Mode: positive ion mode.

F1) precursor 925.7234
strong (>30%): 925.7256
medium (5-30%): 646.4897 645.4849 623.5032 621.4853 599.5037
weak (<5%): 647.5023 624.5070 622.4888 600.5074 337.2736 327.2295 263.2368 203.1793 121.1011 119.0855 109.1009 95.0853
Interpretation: Ion C59H98NaO6+, likely [M+Na]+ of C59H98O6; structure open. Confidence 0.95. RT 26.7 min.
Peak assignments: 925.7256 precursor; 623.5032 C41H67O4+; 599.5037 C39H67O4+; 337.2736 C21H37O3+; 327.2295 C20H32NaO2+; 263.2368 C18H31O+; 121.1011 C9H13+; 119.0855 C9H11+; 109.1009 C8H13+; 95.0853 C7H11+

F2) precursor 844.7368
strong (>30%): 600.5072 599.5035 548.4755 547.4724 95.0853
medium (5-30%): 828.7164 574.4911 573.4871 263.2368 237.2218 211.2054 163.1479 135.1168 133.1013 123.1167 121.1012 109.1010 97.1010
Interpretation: triacylglycerol; TG 50:4; C53H94O6; [M+NH4]+. Only the total of carbons and double bonds is known. RT 26.7 min.
Peak assignments: 828.7164 C53H96O6+•; 599.5035 C39H67O4+; 573.4871 C37H65O4+; 547.4724 C35H63O4+; 263.2368 C18H31O+; 237.2218 C16H29O+; 211.2054 C14H27O+; 163.1479 C12H19+; 135.1168 C10H15+; 133.1013 C10H13+; 123.1167 C9H15+; 121.1012 C9H13+; 109.1010 C8H13+; 97.1010 C7H13+; 95.0853 C7H11+

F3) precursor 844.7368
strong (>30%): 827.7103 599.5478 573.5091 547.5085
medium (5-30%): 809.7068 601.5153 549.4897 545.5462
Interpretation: The ion is C53H98NO6+. Confidence 0.94. RT 26.7 min.
Peak assignments: 827.7103 C53H95O6+ loss of NH3; 573.5091 C34H69O6+; 547.5085 C36H67O3+

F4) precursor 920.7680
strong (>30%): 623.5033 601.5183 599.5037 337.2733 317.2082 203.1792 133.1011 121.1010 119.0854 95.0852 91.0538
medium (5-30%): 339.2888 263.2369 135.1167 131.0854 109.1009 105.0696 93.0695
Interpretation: Level 3: TG 56:8 | C59H98O6 | [M+NH4]+. Sum composition; the individual chains are not resolved. RT 26.8 min.
Peak assignments: 623.5033 C41H67O4+; 601.5183 C39H69O4+; 599.5037 C39H67O4+; 339.2888 C21H39O3+; 337.2733 C21H37O3+; 263.2369 C18H31O+; 203.1792 C15H23+; 135.1167 C10H15+; 133.1011 C10H13+; 131.0854 C10H11+; 121.1010 C9H13+; 119.0854 C9H11+; 109.1009 C8H13+; 105.0696 C8H9+; 95.0852 C7H11+; 93.0695 C7H9+; 91.0538 C7H7+

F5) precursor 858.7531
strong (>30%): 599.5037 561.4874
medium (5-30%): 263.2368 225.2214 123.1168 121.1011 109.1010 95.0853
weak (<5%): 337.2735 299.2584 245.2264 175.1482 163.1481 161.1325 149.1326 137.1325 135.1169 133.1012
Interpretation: [M+NH4]+ of TG 51:4, C54H96O6 (rule-based lipid annotation). RT 27.0 min.
Peak assignments: 599.5037 C39H67O4+; 561.4874 C36H65O4+; 263.2368 C18H31O+; 245.2264 C18H29+; 225.2214 C15H29O+; 161.1325 C12H17+; 137.1325 C10H17+; 135.1169 C10H15+; 123.1168 C9H15+; 121.1011 C9H13+; 109.1010 C8H13+; 95.0853 C7H11+

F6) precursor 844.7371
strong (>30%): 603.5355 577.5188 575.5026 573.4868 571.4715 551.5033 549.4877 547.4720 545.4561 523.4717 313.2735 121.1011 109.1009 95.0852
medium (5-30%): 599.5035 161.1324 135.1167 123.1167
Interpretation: triacylglycerol; TG 50:4; C53H94O6; [M+NH4]+. RT 27.0 min.
Peak assignments: 603.5355 C39H71O4+; 599.5035 C39H67O4+; 577.5188 C37H69O4+; 575.5026 C37H67O4+; 573.4868 C37H65O4+; 571.4715 C37H63O4+; 551.5033 C35H67O4+; 549.4877 C35H65O4+; 547.4720 C35H63O4+; 545.4561 C35H61O4+; 523.4717 C33H63O4+; 313.2735 C19H37O3+; 161.1324 C12H17+; 135.1167 C10H15+; 123.1167 C9H15+; 121.1011 C9H13+; 109.1009 C8H13+; 95.0852 C7H11+

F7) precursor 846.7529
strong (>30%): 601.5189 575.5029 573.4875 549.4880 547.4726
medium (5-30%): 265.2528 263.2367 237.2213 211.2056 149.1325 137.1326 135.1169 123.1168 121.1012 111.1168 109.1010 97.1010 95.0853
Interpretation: Level 3: TG 50:3 | C53H96O6 | [M+NH4]+. Only the total of carbons and double bonds is known. RT 27.1 min.
Peak assignments: 601.5189 C39H69O4+; 575.5029 C37H67O4+; 573.4875 C37H65O4+; 549.4880 C35H65O4+; 547.4726 C35H63O4+; 265.2528 C18H33O+; 263.2367 C18H31O+; 237.2213 C16H29O+; 211.2056 C14H27O+; 149.1325 C11H17+; 137.1326 C10H17+; 135.1169 C10H15+; 123.1168 C9H15+; 121.1012 C9H13+; 111.1168 C8H15+; 109.1010 C8H13+; 97.1010 C7H13+; 95.0853 C7H11+

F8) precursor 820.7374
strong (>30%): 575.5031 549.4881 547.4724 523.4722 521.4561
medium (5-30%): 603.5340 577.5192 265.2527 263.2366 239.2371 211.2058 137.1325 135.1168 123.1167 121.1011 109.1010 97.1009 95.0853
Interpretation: Lipid: TG 48:2 (C51H94O6, [M+NH4]+). Only the total of carbons and double bonds is known. RT 27.2 min.
Peak assignments: 603.5340 C39H71O4+; 577.5192 C37H69O4+; 575.5031 C37H67O4+; 549.4881 C35H65O4+; 547.4724 C35H63O4+; 523.4722 C33H63O4+; 521.4561 C33H61O4+; 265.2527 C18H33O+; 263.2366 C18H31O+; 239.2371 C16H31O+; 211.2058 C14H27O+; 137.1325 C10H17+; 135.1168 C10H15+; 123.1167 C9H15+; 121.1011 C9H13+; 109.1010 C8H13+; 97.1009 C7H13+; 95.0853 C7H11+

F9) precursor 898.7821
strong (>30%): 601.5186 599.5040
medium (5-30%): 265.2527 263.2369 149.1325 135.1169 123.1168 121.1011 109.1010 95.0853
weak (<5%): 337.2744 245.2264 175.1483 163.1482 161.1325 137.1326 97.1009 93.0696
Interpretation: triacylglycerol; TG 54:5; C57H100O6; [M+NH4]+. Only the total of carbons and double bonds is known. RT 27.3 min.
Peak assignments: 601.5186 C39H69O4+; 599.5040 C39H67O4+; 337.2744 C21H37O3+; 265.2527 C18H33O+; 263.2369 C18H31O+; 245.2264 C18H29+; 175.1483 C13H19+; 163.1482 C12H19+; 161.1325 C12H17+; 149.1325 C11H17+; 137.1326 C10H17+; 135.1169 C10H15+; 123.1168 C9H15+; 121.1011 C9H13+; 109.1010 C8H13+; 97.1009 C7H13+; 95.0853 C7H11+; 93.0696 C7H9+

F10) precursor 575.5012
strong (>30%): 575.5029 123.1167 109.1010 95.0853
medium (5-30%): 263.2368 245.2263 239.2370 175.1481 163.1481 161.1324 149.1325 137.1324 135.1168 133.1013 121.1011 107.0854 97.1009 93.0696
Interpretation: The ion is C37H67O4+. Class: Glycerolipids. Confidence 0.99. RT 27.3 min.
Peak assignments: 575.5029 precursor; 263.2368 C18H31O+; 245.2263 C18H29+; 239.2370 C16H31O+; 175.1481 C13H19+; 163.1481 C12H19+; 161.1324 C12H17+; 149.1325 C11H17+; 137.1324 C10H17+; 135.1168 C10H15+; 133.1013 C10H13+; 123.1167 C9H15+; 121.1011 C9H13+; 109.1010 C8H13+; 107.0854 C8H11+; 97.1009 C7H13+; 95.0853 C7H11+; 93.0696 C7H9+

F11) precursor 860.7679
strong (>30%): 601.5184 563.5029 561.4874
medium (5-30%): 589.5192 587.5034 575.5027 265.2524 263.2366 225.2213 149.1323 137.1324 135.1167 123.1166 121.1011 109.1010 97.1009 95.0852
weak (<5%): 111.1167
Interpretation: Lipid: TG 51:3 (C54H98O6, [M+NH4]+). Sum composition; the individual chains are not resolved. RT 27.4 min.
Peak assignments: 601.5184 C39H69O4+; 589.5192 C38H69O4+; 587.5034 C38H67O4+; 575.5027 C37H67O4+; 563.5029 C36H67O4+; 561.4874 C36H65O4+; 265.2524 C18H33O+; 263.2366 C18H31O+; 225.2213 C15H29O+; 149.1323 C11H17+; 137.1324 C10H17+; 135.1167 C10H15+; 123.1166 C9H15+; 121.1011 C9H13+; 111.1167 C8H15+; 109.1010 C8H13+; 97.1009 C7H13+; 95.0852 C7H11+

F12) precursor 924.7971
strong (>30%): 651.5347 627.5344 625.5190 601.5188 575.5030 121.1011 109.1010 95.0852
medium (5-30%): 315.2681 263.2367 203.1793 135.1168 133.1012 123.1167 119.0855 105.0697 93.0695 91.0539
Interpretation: [M+NH4]+ of TG 56:6, C59H102O6 (rule-based lipid annotation). Sum composition; the individual chains are not resolved. RT 27.4 min.
Peak assignments: 651.5347 C43H71O4+; 627.5344 C41H71O4+; 625.5190 C41H69O4+; 601.5188 C39H69O4+; 575.5030 C37H67O4+; 315.2681 C22H35O+; 263.2367 C18H31O+; 203.1793 C15H23+; 135.1168 C10H15+; 133.1012 C10H13+; 123.1167 C9H15+; 121.1011 C9H13+; 119.0855 C9H11+; 109.1010 C8H13+; 105.0697 C8H9+; 95.0852 C7H11+; 93.0695 C7H9+; 91.0539 C7H7+

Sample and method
Source: Homo sapiens
MS platform: LTQ Velos ETD
Preparation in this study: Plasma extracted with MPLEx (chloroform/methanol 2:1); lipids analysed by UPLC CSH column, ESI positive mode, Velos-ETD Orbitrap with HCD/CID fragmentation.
Method: LC-MS/MS lipidomics, positive mode
Clinical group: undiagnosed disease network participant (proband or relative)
Material: blood plasma
Dataset: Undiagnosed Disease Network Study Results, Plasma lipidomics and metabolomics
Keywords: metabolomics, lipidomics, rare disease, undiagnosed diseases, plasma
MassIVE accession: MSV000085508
